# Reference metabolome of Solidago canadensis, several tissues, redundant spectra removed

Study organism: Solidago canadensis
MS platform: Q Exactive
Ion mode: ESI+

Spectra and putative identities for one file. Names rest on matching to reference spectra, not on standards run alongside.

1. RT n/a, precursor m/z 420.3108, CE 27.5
81.0704 ... 24 "C6H9+", 95.0861 ... 100 "C7H11+", 107.0861 ... 30 "C8H11+", 109.1015 ... 36 "C8H13+", 119.0857 ... 24 "C9H11+",
121.1015 ... 22 "C9H13+", 135.1173 ... 36 "C10H15+", 203.1800 ... 31 "C15H23+", 257.2260 ... 26, 303.2318 ... 48 "C20H31O2+"
Interpretation: C25H42NO4+; most likely C25H38O4 as [M+NH4]+. No structure assigned. Confidence 0.98.
Candidates for C25H38O4 [M+NH4]+, with the chance of each: 21% CC=C(C)C(=O)OC1CC(C)C(C)(CCC(C)=CC(=O)O)C2CCC=C(C)C12C; 3% CC=C(C)C(=O)OC1CC(C)(C)C2CC=C(C)C(CCC(C)=CC(=O)O)C2(C)C1; 76% not listed

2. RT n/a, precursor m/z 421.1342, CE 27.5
127.0392 ... 100 "C6H7O3+"
Interpretation: [M+H]+ of C17H24O12; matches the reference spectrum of c1cc(=O)c(OC2OC(COC3OCC(O)(CO)C3O)C(O)C(O)C2O)c(C)o1. A positional isomer or stereoisomer could give the same spectrum.

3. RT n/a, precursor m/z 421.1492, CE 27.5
91.0547 ... 14 "C7H7+", 147.0441 ... 9 "C9H7O2+", 163.0391 ... 16 "C9H7O3+", 167.0704 ... 28 "C9H11O3+", 179.0704 ... 52 "C10H11O3+",
181.0495 ... 74 "C9H9O4+", 207.0652 ... 100 "C11H11O4+", 329.1013 ... 18, 333.1330 ... 29 "C18H21O6+ loss of C3H4O3", 361.1283 ... 16 "C19H21O7+ loss of C2H4O2"
Interpretation: C21H25O9+; most likely C21H24O9 as [M+H]+. No structure assigned. Confidence 0.92.
Candidates for C21H24O9 [M+H]+, with the chance of each: 10% COc1cc(C(=O)C(COC(C)=O)c2cc(OC)c(O)c(OC)c2)cc(OC)c1O (in silico); 9% COc1cc(C(=O)C(CO)Oc2c(OC)cccc2OC)cc(OC)c1OC(C)=O; 81% not listed

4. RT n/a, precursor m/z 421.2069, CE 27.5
81.0705 ... 100 "C6H9+", 85.0290 ... 36 "C4H5O2+", 91.0548 ... 30 "C7H7+", 95.0862 ... 38 "C7H11+", 97.0290 ... 22 "C5H5O2+",
111.1171 ... 23 "C8H15+", 127.0391 ... 27 "C6H7O3+", 137.1326 ... 39 "C10H17+", 155.1431 ... 45 "C10H19O+", 173.1538 ... 34 "C10H21O2+"
Interpretation: C19H33O10+; most likely C19H32O10 as [M+H]+. No structure assigned. Confidence 0.91.

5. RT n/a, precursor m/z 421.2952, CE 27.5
55.0551 ... 72 "C4H7+", 81.0706 ... 13 "C6H9+", 83.0499 ... 100 "C5H7O+", 93.0705 ... 9 "C7H9+", 95.0861 ... 8 "C7H11+",
107.0860 ... 8 "C8H11+", 109.1015 ... 7 "C8H13+", 121.1015 ... 10 "C9H13+", 259.0969 ... 6, 303.2318 ... 10 "C20H31O2+"
Interpretation: The ion is C25H41O5+. Confidence 0.99.

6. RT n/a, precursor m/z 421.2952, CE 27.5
55.0551 ... 72 "C4H7+", 81.0706 ... 13 "C6H9+", 83.0499 ... 100 "C5H7O+", 93.0705 ... 9 "C7H9+", 95.0861 ... 8 "C7H11+",
107.0860 ... 8 "C8H11+", 109.1015 ... 7 "C8H13+", 121.1015 ... 10 "C9H13+", 259.0969 ... 6, 303.2318 ... 10 "C20H31O2+"
Interpretation: The ion is C25H41O5+. Confidence 0.99.

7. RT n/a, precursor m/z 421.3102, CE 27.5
95.0861 ... 25 "C7H11+", 97.0654 ... 29 "C6H9O+", 105.0704 ... 27 "C8H9+", 119.0859 ... 55 "C9H11+", 145.1013 ... 43 "C11H13+",
185.1325 ... 39 "C14H17+", 187.1482 ... 50 "C14H19+", 199.1482 ... 36 "C15H19+", 259.0969 ... 44, 421.3094 ... 100 "C29H41O2+ precursor"
Interpretation: The ion is C29H41O2+. Confidence 1.00.

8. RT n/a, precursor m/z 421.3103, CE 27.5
81.0706 ... 32 "C6H9+", 95.0861 ... 34 "C7H11+", 105.0703 ... 34 "C8H9+", 119.0859 ... 62 "C9H11+", 145.1012 ... 48 "C11H13+",
185.1327 ... 44 "C14H17+", 187.1483 ... 61 "C14H19+", 199.1482 ... 35 "C15H19+", 259.0968 ... 36, 421.3095 ... 100 "C29H41O2+ precursor"
Interpretation: The ion is C29H41O2+. Confidence 1.00.

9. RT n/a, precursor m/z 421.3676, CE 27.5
57.0708 ... 98 "C4H9+", 67.0550 ... 65 "C5H7+", 69.0706 ... 48 "C5H9+", 71.0863 ... 65 "C5H11+", 81.0706 ... 100 "C6H9+",
85.0654 ... 78 "C5H9O+", 95.0861 ... 78 "C7H11+", 183.0417 ... 44, 211.2056 ... 46 "C14H27O+", 403.3567 ... 47 "C27H47O2+ loss of H2O"
Interpretation: The ion is C27H49O3+. Confidence 0.96.

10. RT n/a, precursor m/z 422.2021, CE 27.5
69.0343 ... 41 "C4H5O+", 79.0549 ... 42 "C6H7+", 85.0291 ... 100 "C4H5O2+", 87.0083 ... 40 "C3H3O3+", 93.0705 ... 58 "C7H9+",
95.0861 ... 44 "C7H11+", 97.0289 ... 40 "C5H5O2+", 105.0186 ... 97 "C3H5O4+", 127.0392 ... 83 "C6H7O3+", 145.0496 ... 39 "C6H9O4+"
Interpretation: C18H32NO10+; most likely C18H28O10 as [M+NH4]+. No structure assigned. Confidence 0.92.

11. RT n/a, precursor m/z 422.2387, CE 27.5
61.0293 ... 5 "C2H5O2+", 79.0550 ... 5 "C6H7+", 81.0706 ... 100 "C6H9+", 85.0291 ... 28 "C4H5O2+", 95.0861 ... 8 "C7H11+",
97.0290 ... 7 "C5H5O2+", 127.0393 ... 8 "C6H7O3+", 137.1326 ... 29 "C10H17+", 145.0496 ... 21 "C6H9O4+", 163.0602 ... 11 "C6H11O5+"
Interpretation: C19H36NO9+; most likely C19H32O9 as [M+NH4]+. No structure assigned. Confidence 0.99.

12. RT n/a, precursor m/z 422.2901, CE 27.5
81.0706 ... 30 "C6H9+", 93.0705 ... 29 "C7H9+", 95.0861 ... 42 "C7H11+", 105.0703 ... 31 "C8H9+", 109.1016 ... 31 "C8H13+",
119.0859 ... 59 "C9H11+", 121.1014 ... 29 "C9H13+", 133.1014 ... 40 "C10H13+", 299.2002 ... 62, 317.2112 ... 100
Interpretation: Level 3: related to the [M+NH4]+ ion of 12-Ketolithocholic acid, CC(CCC(=O)O)C1CCC2C3CCC4CC(O)CCC4(C)C3CC(=O)C12C, with +O -H2 (+13.9793 Da). (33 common, 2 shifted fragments) That gives C24H36O5 ([M+NH4]+). The formula is firmer than the structure.

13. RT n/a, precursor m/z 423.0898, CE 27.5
175.0371 ... 4 "C8H8NaO3+", 227.0529 ... 3 "C8H12NaO6+", 271.0426 ... 4 "C9H12NaO8+", 337.0883 ... 5, 379.1000 ... 34 "C16H20NaO9+ loss of CO2",
380.1037 ... 2, 423.0898 ... 100 "C17H20NaO11+ precursor"
Interpretation: C17H20NaO11+; most likely C17H20O11 as [M+Na]+. No structure assigned. Confidence 0.97.
Candidates for C17H20O11 [M+Na]+, with the chance of each: 21% COC(=O)c1ccccc1OC1OC(COC(=O)CC(=O)O)C(O)C(O)C1O (in silico); 79% not listed

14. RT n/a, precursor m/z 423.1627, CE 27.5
91.0548 ... 8 "C7H7+", 93.0705 ... 30 "C7H9+", 107.0861 ... 4 "C8H11+", 245.0634 ... 7 "C8H14NaO7+", 289.0530 ... 87 "C9H14NaO9+",
379.1735 ... 5 "C18H28NaO7+ loss of CO2", 423.1627 ... 100 "C19H28NaO9+ precursor"
Interpretation: C19H28NaO9+; most likely C19H28O9 as [M+Na]+. No structure assigned. Likely class: Prenol lipids. Confidence 0.95.

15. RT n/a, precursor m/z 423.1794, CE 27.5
78.0379 ... 14 "C2H8NS+", 102.0376 ... 22 "C4H8NS+", 103.0394 ... 14 "C4H7O3+", 126.0551 ... 19 "C6H8NO2+", 131.0637 ... 10 "C5H11N2S+",
132.0478 ... 13 "C5H10NOS+", 149.0743 ... 48 "C5H13N2OS+", 180.0655 ... 12 "C9H10NO3+", 293.1164 ... 100 "C11H21N2O5S+", 405.1687 ... 34 "C17H29N2O7S+ loss of H2O"
Interpretation: C17H31N2O8S+; most likely C17H30N2O8S as [M+H]+. No structure assigned. Confidence 0.98.
Candidates for C17H30N2O8S [M+H]+, with the chance of each: 11% CC(C)(CO)C(O)C(=O)NCCC(=O)NCCSC(=O)CC(O)CCC(=O)O; 5% CC(O)(CC(=O)O)CC(=O)SCCNC(=O)CCNC(=O)C(O)C(C)(C)CO (in silico); 84% not listed

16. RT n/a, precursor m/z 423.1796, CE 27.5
78.0379 ... 14 "C2H8NS+", 91.0549 ... 19 "C7H7+", 102.0377 ... 26 "C4H8NS+", 103.0395 ... 15 "C4H7O3+", 126.0552 ... 20 "C6H8NO2+",
132.0480 ... 13 "C5H10NOS+", 149.0745 ... 45 "C5H13N2OS+", 180.0658 ... 12 "C9H10NO3+", 293.1166 ... 100 "C11H21N2O5S+", 405.1689 ... 32 "C17H29N2O7S+ loss of H2O"
Interpretation: C17H31N2O8S+; most likely C17H30N2O8S as [M+H]+. No structure assigned. Confidence 0.97.
Candidates for C17H30N2O8S [M+H]+, with the chance of each: 11% CC(C)(CO)C(O)C(=O)NCCC(=O)NCCSC(=O)CC(O)CCC(=O)O; 5% CC(O)(CC(=O)O)CC(=O)SCCNC(=O)CCNC(=O)C(O)C(C)(C)CO (in silico); 84% not listed

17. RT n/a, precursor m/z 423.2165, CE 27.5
81.0341 ... 14 "C5H5O+", 91.0547 ... 16 "C7H7+", 105.0703 ... 24 "C8H9+", 129.0701 ... 19 "C10H9+", 143.0856 ... 15 "C11H11+",
171.1169 ... 21 "C13H15+", 185.0962 ... 27 "C13H13O+", 199.1118 ... 100 "C14H15O+", 217.1222 ... 18 "C14H17O2+", 423.2164 ... 63 "C26H31O5+ precursor"
Interpretation: The ion is best explained as C26H31O5+.

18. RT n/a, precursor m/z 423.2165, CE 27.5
81.0342 ... 14 "C5H5O+", 91.0548 ... 12 "C7H7+", 105.0703 ... 22 "C8H9+", 129.0701 ... 20 "C10H9+", 143.0858 ... 17 "C11H11+",
171.1168 ... 19 "C13H15+", 185.0962 ... 26 "C13H13O+", 199.1119 ... 100 "C14H15O+", 217.1223 ... 18 "C14H17O2+", 423.2169 ... 70 "C26H31O5+ precursor"
Interpretation: Formula only (level 4): ion C26H31O5+; adduct uncertain.

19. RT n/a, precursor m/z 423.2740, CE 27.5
67.0551 ... 78 "C5H7+", 79.0549 ... 56 "C6H7+", 81.0706 ... 100 "C6H9+", 91.0549 ... 53 "C7H7+", 93.0705 ... 90 "C7H9+",
95.0861 ... 99 "C7H11+", 105.0703 ... 71 "C8H9+", 107.0860 ... 73 "C8H11+", 119.0859 ... 60 "C9H11+", 121.1014 ... 55 "C9H13+"
Interpretation: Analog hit: Dihydrotestosterone | CC12CCC3C(CCC4CC(=O)CCC43C)C1CCC2O | [M+H]+ | delta +132.0423 | +C5H8O4. (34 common, 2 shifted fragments) That gives C24H38O6 ([M+H]+). The scaffold is a hypothesis.

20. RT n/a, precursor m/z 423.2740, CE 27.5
67.0550 ... 79 "C5H7+", 81.0706 ... 100 "C6H9+", 91.0548 ... 68 "C7H7+", 93.0705 ... 71 "C7H9+", 95.0861 ... 89 "C7H11+",
105.0704 ... 56 "C8H9+", 107.0859 ... 50 "C8H11+", 109.1018 ... 56 "C8H13+", 119.0861 ... 52 "C9H11+", 405.2644 ... 52 "C24H37O5+ loss of H2O"
Interpretation: The ion is C24H39O6+. Confidence 0.99.

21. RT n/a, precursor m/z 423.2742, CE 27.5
67.0551 ... 76 "C5H7+", 79.0549 ... 64 "C6H7+", 81.0706 ... 75 "C6H9+", 91.0549 ... 43 "C7H7+", 93.0705 ... 82 "C7H9+",
95.0860 ... 63 "C7H11+", 97.0289 ... 100 "C5H5O2+", 99.0446 ... 50 "C5H7O2+", 107.0859 ... 43 "C8H11+", 121.1014 ... 51 "C9H13+"
Interpretation: The ion is C24H39O6+. Confidence 0.98.

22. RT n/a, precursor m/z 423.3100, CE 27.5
67.0550 ... 8 "C5H7+", 81.0705 ... 14 "C6H9+", 93.0704 ... 8 "C7H9+", 95.0861 ... 12 "C7H11+", 107.0859 ... 8 "C8H11+",
109.0651 ... 12, 123.0807 ... 33, 179.1430 ... 39 "C12H19O+", 331.2630 ... 25 "C22H35O2+ loss of C3H8O3", 423.3107 ... 100 "C25H43O5+ precursor"
Interpretation: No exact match. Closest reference: MG 18:3 ([M+H]+ 353.2686), shifted by +70.0419 (+C4H6O). (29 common, 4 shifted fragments) Ion C25H43O5+, neutral C25H42O5. Treat the relationship as a lead only.

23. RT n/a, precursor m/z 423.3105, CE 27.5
69.0707 ... 14 "C5H9+", 81.0706 ... 14 "C6H9+", 93.0704 ... 9 "C7H9+", 95.0861 ... 12 "C7H11+", 107.0860 ... 10 "C8H11+",
109.0652 ... 12 "C7H9O+", 123.0807 ... 33 "C8H11O+", 179.1431 ... 43 "C12H19O+", 331.2630 ... 22 "C22H35O2+ loss of C3H8O3", 423.3105 ... 100 "C25H43O5+ precursor"
Interpretation: C25H43O5+; most likely C25H42O5 as [M+H]+. No structure assigned. Confidence 0.82.
Candidates for C25H42O5 [M+H]+, with the chance of each: 16% CCCCCc1oc(C=CCCCCCCCCC(=O)OCC(O)CO)c(C)c1C (in silico); 84% not listed

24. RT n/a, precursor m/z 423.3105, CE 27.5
67.0550 ... 29 "C5H7+", 81.0705 ... 26 "C6H9+", 93.0704 ... 20 "C7H9+", 95.0861 ... 32 "C7H11+", 107.0858 ... 21 "C8H11+",
109.1015 ... 25 "C8H13+", 123.0806 ... 38, 179.1431 ... 24 "C12H19O+", 331.2634 ... 29 "C22H35O2+ loss of C3H8O3", 423.3103 ... 100 "C25H43O5+ precursor"
Interpretation: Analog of MG 18:3; mass difference +70.0419, +C4H6O. 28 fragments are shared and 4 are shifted. Formula C25H42O5, [M+H]+. Treat the relationship as a lead only.

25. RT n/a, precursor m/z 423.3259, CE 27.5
95.0861 ... 28 "C7H11+", 119.0858 ... 37 "C9H11+", 131.0857 ... 74 "C10H11+", 145.1013 ... 100 "C11H13+", 173.1326 ... 82 "C13H17+",
175.1484 ... 36 "C13H19+", 189.1640 ... 32 "C14H21+", 203.1796 ... 29 "C15H23+", 377.3202 ... 27 "C28H41+ loss of CH2O2", 423.3247 ... 39 "C29H43O2+ precursor"
Interpretation: The ion is C29H43O2+. Confidence 1.00.

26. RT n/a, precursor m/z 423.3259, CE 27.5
95.0861 ... 49 "C7H11+", 105.0703 ... 38 "C8H9+", 107.0860 ... 34 "C8H11+", 119.0859 ... 45 "C9H11+", 131.0857 ... 77 "C10H11+",
145.1013 ... 100 "C11H13+", 173.1327 ... 100 "C13H17+", 175.1483 ... 41 "C13H19+", 189.1640 ... 32 "C14H21+", 203.1797 ... 35 "C15H23+"
Interpretation: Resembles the [M+H-H2O]+ spectrum of Ursolic acid (CC1CCC2(C(=O)O)CCC3(C)C(=CCC4C5(C)CCC(O)C(C)(C)C5CCC43C)C2C1C, m/z 439.3571); the precursor differs by -CH4. 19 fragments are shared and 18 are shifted. Ion formula C29H43O2+. The formula is firmer than the structure.

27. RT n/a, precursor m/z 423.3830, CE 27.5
57.0707 ... 41 "C4H9+", 67.0550 ... 45 "C5H7+", 71.0863 ... 33 "C5H11+", 81.0705 ... 72 "C6H9+", 93.0704 ... 37 "C7H9+",
95.0860 ... 100 "C7H11+", 105.0704 ... 43 "C8H9+", 109.1016 ... 32 "C8H13+", 119.0859 ... 40 "C9H11+", 161.1324 ... 96 "C12H17+"
Interpretation: The ion is C27H51O3+. Confidence 0.99.

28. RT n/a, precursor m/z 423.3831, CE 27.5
57.0708 ... 36 "C4H9+", 67.0551 ... 18 "C5H7+", 71.0863 ... 23 "C5H11+", 81.0706 ... 40 "C6H9+", 95.0861 ... 56 "C7H11+",
119.0859 ... 16 "C9H11+", 161.1325 ... 100 "C12H17+", 179.1432 ... 18 "C12H19O+", 211.2055 ... 24 "C14H27O+", 369.3523 ... 33 "C27H45+ loss of 3 H2O"
Interpretation: The ion is C27H51O3+. Confidence 0.91.

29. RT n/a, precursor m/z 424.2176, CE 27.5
71.0499 ... 9 "C4H7O+", 71.0863 ... 8 "C5H11+", 85.0290 ... 8 "C4H5O2+", 97.0288 ... 5 "C5H5O2+", 99.0809 ... 6 "C6H11O+",
127.0391 ... 5 "C6H7O3+", 141.1273 ... 100 "C9H17O+", 145.0285 ... 5 "C9H5O2+", 159.1379 ... 19 "C9H19O2+", 177.0545 ... 10 "C10H9O3+"
Interpretation: C18H34NO10+; most likely C18H30O10 as [M+NH4]+. No structure assigned. Confidence 0.91.

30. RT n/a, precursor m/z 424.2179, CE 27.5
67.0550 ... 39 "C5H7+", 81.0342 ... 37 "C5H5O+", 81.0706 ... 38 "C6H9+", 85.0291 ... 97 "C4H5O2+", 87.0083 ... 35 "C3H3O3+",
97.0289 ... 60 "C5H5O2+", 105.0187 ... 45 "C3H5O4+", 109.0288 ... 35 "C6H5O2+", 127.0392 ... 100 "C6H7O3+", 145.0495 ... 58 "C6H9O4+"
Interpretation: C18H34NO10+; most likely C18H30O10 as [M+NH4]+. No structure assigned. Confidence 0.99.
